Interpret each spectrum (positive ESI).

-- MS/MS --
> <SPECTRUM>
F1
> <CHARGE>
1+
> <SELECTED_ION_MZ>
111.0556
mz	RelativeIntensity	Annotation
111.0557	100	precursor
83.0606	44	C4H7N2+ loss of CO
69.0702	24
55.0547	21	C4H7+ loss of CN2O
70.0655	13
70.0401	11
55.0184	9	C3H3O+ loss of C2H4N2
98.9087	8
Call: C5H7N2O+; most likely C5H6N2O as [M+H]+. No structure assigned. Confidence 0.95. Retention time: 1276 s. CE 40.
Candidates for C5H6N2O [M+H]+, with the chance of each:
  Imidazole-4-acetaldehyde, O=CCc1c[nH]cn1, p=0.19
  not listed, p=0.81

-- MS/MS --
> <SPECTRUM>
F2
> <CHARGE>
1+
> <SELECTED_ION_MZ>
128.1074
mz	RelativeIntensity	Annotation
128.1072	100	precursor
82.0651	34
69.0699	27	C5H9+ loss of C2H5NO
Call: The ion is C7H14NO+. This ion alone may not settle the call. Confidence 0.92. Retention time: 1306 s. CE 40.

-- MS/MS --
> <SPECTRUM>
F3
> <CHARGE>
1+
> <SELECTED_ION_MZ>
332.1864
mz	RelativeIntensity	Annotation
244.1340	100	C15H18NO2+ loss of C4H8O2
91.0546	65	C7H7+
216.1398	24	C14H18NO+ loss of C5H8O3
131.0858	21	C10H11+
240.2695	21
58.0656	19	C3H8N+
98.9843	14
149.0596	13	C9H9O2+ loss of C10H17NO2
117.0704	6	C9H9+
173.1329	6	C13H17+ loss of C6H9NO4
332.1911	6
262.1443	6	C15H20NO3+ loss of C4H6O
69.0700	5	C5H9+
Call: The ion is C19H26NO4+. Confidence 0.95. Retention time: 1274 s. CE 40.

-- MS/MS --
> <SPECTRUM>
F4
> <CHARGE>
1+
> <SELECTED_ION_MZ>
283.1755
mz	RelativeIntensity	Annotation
89.0598	100	C4H9O2+ loss of C8H18O5
133.0862	46	C6H13O3+ loss of C6H14O4
193.1340	36
177.1128	17	C8H17O4+ loss of C4H10O3
83.0858	8	C6H11+
148.1130	8
136.9565	7
69.0701	6	C5H9+
156.1518	6
84.8709	5
Call: Hexaethylene glycol, OCCOCCOCCOCCOCCOCCO or a close isomer (C12H26O7, [M+H]+). Confidence 0.90. Retention time: 1290 s. CE 40.
Candidates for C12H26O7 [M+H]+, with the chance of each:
  Hexaethylene glycol, OCCOCCOCCOCCOCCOCCO, p=0.45
  not listed, p=0.55

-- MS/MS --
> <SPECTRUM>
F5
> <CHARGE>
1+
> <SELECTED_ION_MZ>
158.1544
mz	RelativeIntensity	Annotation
158.1543	100	precursor
102.0916	28	C5H12NO+ loss of C4H8
112.0759	13
57.0703	10	C4H9+ loss of C5H11NO
58.0655	6	C3H8N+ loss of C6H12O
116.9619	4
95.0856	4	C7H11+ loss of C2H9NO
75.9355	3
134.9726	3
84.0809	2	C5H10N+ loss of C4H10O
69.0336	2	C4H5O+ loss of C5H15N
123.1172	2	C9H15+ loss of H2O + NH3
93.9460	2
141.0911	2
Call: The ion is C9H20NO+. Confidence 0.94. Retention time: 1280 s. CE 40.

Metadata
MS platform: Thermo Q Exactive HF-X Orbitrap
Study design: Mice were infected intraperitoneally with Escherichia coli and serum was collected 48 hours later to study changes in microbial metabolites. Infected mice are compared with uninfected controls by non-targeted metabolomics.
Sample metadata: method: positive ion data-dependent MS/MS; run type: pooled QC; chromatography: HILIC; SeQuant ZIC- pHILIC (150 x 2.1mm,5um); material: Blood (serum)
Dataset: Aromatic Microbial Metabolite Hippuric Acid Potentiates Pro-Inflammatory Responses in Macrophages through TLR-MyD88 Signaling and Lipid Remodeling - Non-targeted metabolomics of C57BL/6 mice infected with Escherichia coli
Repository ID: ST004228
